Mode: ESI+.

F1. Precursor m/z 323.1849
323.1834 (441, C18H27O5+ precursor), 179.1063 (263, C11H15O2+ (loss of C7H12O3)), 137.0960 (595, C9H13O+ (loss of C9H14O4)), 135.1166 (260, C10H15+ (loss of C8H12O5)), 123.1169 (586, C9H15+), 123.0806 (999), 121.1013 (613), 119.0856 (296, C9H11+), 113.0599 (428, C6H9O2+), 111.0807 (381, C7H11O+), 111.0444 (290, C6H7O2+), 109.1015 (919, C8H13+), 109.0651 (456, C7H9O+), 107.0859 (474, C8H11+), 97.1017 (239, C7H13+), 97.0652 (443, C6H9O+), 95.0860 (730, C7H11+), 93.0702 (258, C7H9+), 83.0862 (469, C6H11+), 81.0706 (388, C6H9+), 69.0706 (653, C5H9+), 57.0707 (260, C4H9+)
Result: Formula only (level 4): C18H26O5, [M+H]+. Observed at 854 s.

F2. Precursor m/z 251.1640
251.1642 (470, C15H23O3+ precursor), 193.1221 (251, C12H17O2+ (loss of C3H6O)), 193.0840 (371), 191.1430 (299), 167.1064 (265, C10H15O2+ (loss of C5H8O)), 149.0959 (236, C10H13O+ (loss of C5H10O2)), 137.0961 (274, C9H13O+ (loss of C6H10O2)), 125.0598 (280, C7H9O2+ (loss of C8H14O)), 123.1169 (273, C9H15+ (loss of C6H8O3)), 123.0806 (999), 121.1013 (416), 119.0857 (246, C9H11+ (loss of C6H12O3)), 113.0601 (270, C6H9O2+ (loss of C9H14O)), 111.0444 (277, C6H7O2+ (loss of C9H16O)), 109.1015 (460, C8H13+ (loss of C7H10O3)), 109.0651 (275, C7H9O+ (loss of C8H14O2)), 107.0859 (367, C8H11+ (loss of C7H12O3)), 97.0653 (240, C6H9O+ (loss of C9H14O2)), 95.0861 (363, C7H11+ (loss of C8H12O3)), 81.0706 (227, C6H9+ (loss of C9H14O3)), 69.0707 (289, C5H9+ (loss of C10H14O3)), 59.0501 (243)
Result: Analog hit: Nootkatone | C=C(C)C1CCC2=CC(=O)CC(C)C2(C)C1 | [M+H]+ | delta +31.9898 | +O2. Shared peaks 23, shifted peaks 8. Formula C15H22O3, [M+H]+. The formula is firmer than the structure. Observed at 793 s.

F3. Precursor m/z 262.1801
262.1800 (999, C16H24NO2+ precursor), 245.1537 (47, C16H21O2+ (loss of NH3)), 217.1586 (16, C15H21O+ (loss of CH3NO)), 205.1224 (25, C13H17O2+ (loss of C3H7N)), 203.1432 (18, C14H19O+ (loss of C2H5NO)), 189.0907 (58, C12H13O2+ (loss of C4H11N)), 161.0960 (29, C11H13O+ (loss of C5H11NO)), 147.1163 (16), 137.0959 (21, C9H13O+ (loss of C7H11NO)), 133.1012 (20), 123.1172 (20, C9H15+ (loss of C7H9NO2)), 123.0806 (52), 121.1014 (26), 119.0857 (22, C9H11+ (loss of C7H13NO2)), 109.1016 (27, C8H13+ (loss of C8H11NO2)), 109.0651 (21, C7H9O+ (loss of C9H15NO)), 107.0860 (25, C8H11+ (loss of C8H13NO2)), 95.0861 (28, C7H11+ (loss of C9H13NO2)), 93.0705 (17, C7H9+ (loss of C9H15NO2)), 81.0707 (18, C6H9+ (loss of C10H15NO2)), 58.0660 (278, C3H8N+), 57.0708 (65, C4H9+)
Result: Composition C16H24NO2+; not identified further. Confidence 0.91. Observed at 831 s.

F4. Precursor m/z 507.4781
489.4734 (315), 151.1482 (341, C11H19+), 137.1326 (318, C10H17+), 137.0963 (300, C9H13O+), 123.1171 (560, C9H15+), 123.0808 (423), 121.1014 (356), 113.0600 (233, C6H9O2+), 111.1172 (295, C8H15+), 111.0809 (341, C7H11O+), 109.1016 (999, C8H13+), 107.0860 (276, C8H11+), 101.0602 (232, C5H9O2+), 99.0447 (276, C5H7O2+), 97.1017 (444, C7H13+), 97.0654 (467, C6H9O+), 95.0861 (780, C7H11+), 83.0863 (585, C6H11+), 81.0707 (374, C6H9+), 71.0864 (275, C5H11+), 69.0707 (802, C5H9+), 57.0709 (319, C4H9+)
Result: Composition C33H63O3+; not identified further. Confidence 0.98. Observed at 822 s.

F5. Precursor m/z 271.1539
167.1068 (300, C10H15O2+ (loss of C4H8O3)), 158.1903 (302), 137.0964 (200, C9H13O+ (loss of C5H10O4)), 123.1172 (224, C9H15+ (loss of C5H8O5)), 123.0807 (532), 121.1014 (206), 113.0601 (999, C6H9O2+ (loss of C8H14O3)), 111.0809 (390, C7H11O+ (loss of C7H12O4)), 111.0444 (446, C6H7O2+ (loss of C8H16O3)), 109.1016 (331, C8H13+ (loss of C6H10O5)), 109.0653 (232, C7H9O+ (loss of C7H14O4)), 107.0860 (228, C8H11+ (loss of C6H12O5)), 101.0602 (629, C5H9O2+ (loss of C9H14O3)), 99.0446 (339, C5H7O2+ (loss of C9H16O3)), 97.0654 (480, C6H9O+ (loss of C8H14O4)), 95.0860 (384, C7H11+ (loss of C7H12O5)), 93.0706 (218, C7H9+ (loss of C7H14O5)), 88.0763 (351), 71.0863 (250, C5H11+), 69.0708 (256, C5H9+), 59.0501 (245, C3H7O+), 57.0708 (419, C4H9+)
Result: Ion C14H23O5+, likely [M+H]+ of C14H22O5; structure open. Confidence 0.96. Observed at 805 s.

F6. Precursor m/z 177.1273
177.1272 (900, C12H17O+ precursor), 160.1215 (91), 159.1167 (999, C12H15+ (loss of H2O)), 149.1323 (82, C11H17+ (loss of CO)), 149.0960 (295, C10H13O+ (loss of C2H4)), 144.0931 (164, C11H12+•), 135.1167 (430, C10H15+ (loss of C2H2O)), 135.0804 (308, C9H11O+ (loss of C3H6)), 133.1011 (78), 131.0855 (188, C10H11+ (loss of C2H6O)), 121.1013 (347), 119.0857 (494, C9H11+ (loss of C3H6O)), 119.0493 (128, C8H7O+ (loss of C4H10)), 117.0700 (101, C9H9+ (loss of C3H8O)), 107.0859 (346, C8H11+ (loss of C4H6O)), 105.0702 (125, C8H9+ (loss of C4H8O)), 95.0860 (95, C7H11+ (loss of C5H6O)), 93.0704 (162, C7H9+ (loss of C5H8O)), 91.0546 (114, C7H7+ (loss of C5H10O)), 69.0706 (63, C5H9+ (loss of C7H8O)), 69.0343 (62, C4H5O+ (loss of C8H12)), 58.0660 (114)
Result: Composition C12H17O+; not identified further. May be an in-source fragment. Confidence 1.00. Observed at 849 s.

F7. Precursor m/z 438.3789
327.0778 (70), 240.1522 (46), 239.1485 (647), 195.1220 (45), 177.1122 (93), 151.0963 (51, C6H15O4+), 137.0962 (47, C9H13O+), 133.0859 (609), 123.1169 (76, C9H15+), 123.0806 (86), 121.1013 (48), 109.1015 (133, C8H13+), 97.1017 (44, C7H13+), 97.0652 (67, C6H9O+), 95.0860 (88, C7H11+), 89.0603 (999), 85.1018 (43, C6H13+), 83.0862 (76, C6H11+), 81.0705 (46, C6H9+), 71.0863 (75, C5H11+), 69.0707 (106, C5H9+), 57.0708 (86, C4H9+)
Result: Ion C23H52NO6+, likely [M+NH4]+ of C23H48O6; structure open. Confidence 0.90. Observed at 838 s.
Structure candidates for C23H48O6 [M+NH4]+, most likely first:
- 30% 2-[2-[2-[2-(2-tridecoxyethoxy)ethoxy]ethoxy]ethoxy]ethanol, CCCCCCCCCCCCCOCCOCCOCCOCCOCCO
- 70% none of these

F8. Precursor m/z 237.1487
237.1474 (305, C14H21O3+ precursor), 219.1740 (191), 219.1382 (184, C14H19O2+ (loss of H2O)), 179.1427 (231, C12H19O+ (loss of C2H2O2)), 179.1068 (999, C11H15O2+ (loss of C3H6O)), 177.1637 (173), 177.1275 (355, C12H17O+ (loss of C2H4O2)), 172.9897 (270), 161.1325 (211, C12H17+ (loss of C2H4O3)), 159.1169 (309, C12H15+ (loss of C2H6O3)), 137.0962 (720, C9H13O+ (loss of C5H8O2)), 135.1169 (183, C10H15+ (loss of C4H6O3)), 123.0807 (422), 121.1015 (402), 119.0859 (187, C9H11+ (loss of C5H10O3)), 111.0809 (173, C7H11O+ (loss of C7H10O2)), 109.1017 (410, C8H13+ (loss of C6H8O3)), 109.0652 (186, C7H9O+ (loss of C7H12O2)), 107.0860 (357, C8H11+ (loss of C6H10O3)), 95.0862 (310, C7H11+ (loss of C7H10O3)), 83.0863 (208, C6H11+ (loss of C8H10O3)), 69.0707 (236, C5H9+ (loss of C9H12O3))
Result: Ion C14H21O3+, likely [M+H]+ of C14H20O3; structure open. Confidence 0.81. Observed at 809 s.
Structure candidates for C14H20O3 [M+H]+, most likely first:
- 14% CC(=O)C=C(C)C12OOC(C=C1C)CC2(C)C
- 86% none of these

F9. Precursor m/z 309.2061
277.2166 (294), 151.1119 (204, C10H15O+ (loss of C8H14O3)), 137.0963 (302, C9H13O+ (loss of C9H16O3)), 135.1171 (206, C10H15+ (loss of C8H14O4)), 125.0964 (213, C8H13O+ (loss of C10H16O3)), 123.1171 (337, C9H15+ (loss of C9H14O4)), 123.0807 (999), 121.1015 (406), 119.0858 (213, C9H11+ (loss of C9H18O4)), 113.0601 (229, C6H9O2+ (loss of C12H20O2)), 111.0808 (218, C7H11O+ (loss of C11H18O3)), 109.1016 (706, C8H13+), 109.0653 (276, C7H9O+), 107.0860 (369, C8H11+), 99.0811 (216, C6H11O+), 97.0654 (207, C6H9O+), 95.0862 (524, C7H11+), 93.0705 (215, C7H9+), 83.0863 (384, C6H11+), 81.0707 (339, C6H9+), 69.0707 (455, C5H9+), 67.0551 (223, C5H7+)
Result: Level 3: related to FA 18:3;O, with +O -H2 (+13.9793 Da). 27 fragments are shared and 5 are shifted. Formula C18H28O4, [M+H]+. The link is tentative. Observed at 806 s.

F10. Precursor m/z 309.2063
251.1259 (182), 163.1120 (195, C11H15O+ (loss of C7H14O3)), 139.0755 (154, C8H11O2+ (loss of C10H18O2)), 137.0962 (299, C9H13O+ (loss of C9H16O3)), 125.0962 (211, C8H13O+ (loss of C10H16O3)), 123.1171 (307, C9H15+ (loss of C9H14O4)), 123.0807 (999), 121.1014 (438), 119.0858 (195, C9H11+ (loss of C9H18O4)), 113.0600 (262, C6H9O2+ (loss of C12H20O2)), 111.0809 (225, C7H11O+ (loss of C11H18O3)), 109.1016 (735, C8H13+), 109.0652 (260, C7H9O+), 107.0860 (266, C8H11+), 97.1017 (181, C7H13+), 97.0653 (224, C6H9O+), 95.0861 (514, C7H11+), 85.0655 (166, C5H9O+), 83.0863 (358, C6H11+), 81.0706 (249, C6H9+), 69.0707 (423, C5H9+), 59.0501 (161, C3H7O+)
Result: Composition C18H29O4+; not identified further. Confidence 0.99. Observed at 858 s.

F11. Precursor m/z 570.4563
371.2272 (245, C16H35O9+ (loss of C13H29N)), 177.1121 (211, C8H17O4+), 137.0957 (43, C9H13O+), 133.0860 (636), 123.1168 (75, C9H15+), 123.0807 (115), 121.1014 (63), 109.1014 (141, C8H13+), 107.0858 (51, C8H11+), 107.0708 (52, C4H11O3+), 99.0446 (45, C5H7O2+), 97.1017 (48, C7H13+), 97.0653 (71, C6H9O+), 95.0860 (86, C7H11+), 89.0603 (999, C4H9O2+), 87.0446 (64, C4H7O2+), 85.1016 (48, C6H13+), 83.0863 (74, C6H11+), 81.0706 (57, C6H9+), 71.0865 (67, C5H11+), 69.0706 (96, C5H9+), 57.0708 (91, C4H9+)
Result: Ion C29H64NO9+, likely [M+NH4]+ of C29H60O9; structure open. Class: Organooxygen compounds. Confidence 0.90. Observed at 839 s.
Structure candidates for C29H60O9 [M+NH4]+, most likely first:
- 30% CCCCCCCCCCCCCOCCOCCOCCOCCOCCOCCOCCOCCO
- 7% CC(C)CCCCCCCCCCOCCOCCOCCOCCOCCOCCOCCOCCO
- 63% none of these

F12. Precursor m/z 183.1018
183.1018 (96, C10H15O3+ precursor), 165.0911 (88, C10H13O2+ (loss of H2O)), 159.9692 (88), 141.9834 (61), 137.0962 (225, C9H13O+ (loss of CH2O2)), 131.9744 (210), 125.0962 (85, C8H13O+ (loss of C2H2O2)), 125.0600 (66, C7H9O2+ (loss of C3H6O)), 124.0840 (115), 123.1170 (100), 123.0807 (999), 121.1016 (63), 119.0859 (101, C9H11+ (loss of CH2O2 + H2O)), 118.9677 (122), 113.9641 (254), 113.0602 (137, C6H9O2+ (loss of C4H6O)), 109.1017 (111, C8H13+ (loss of C2H2O3)), 109.0653 (65, C7H9O+ (loss of C3H6O2)), 95.0861 (377, C7H11+ (loss of C3H4O3)), 90.9483 (58), 81.0707 (82, C6H9+ (loss of C4H6O3)), 67.0551 (58, C5H7+ (loss of C5H8O3))
Result: Ion C10H15O3+, likely [M+H]+ of C10H14O3; structure open. Confidence 0.84. Observed at 807 s.

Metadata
Listed for the study as a whole: Synechococcus, environmental samples
Mass spectrometer: Q Exactive
Method: Pos mode, MS2
Project: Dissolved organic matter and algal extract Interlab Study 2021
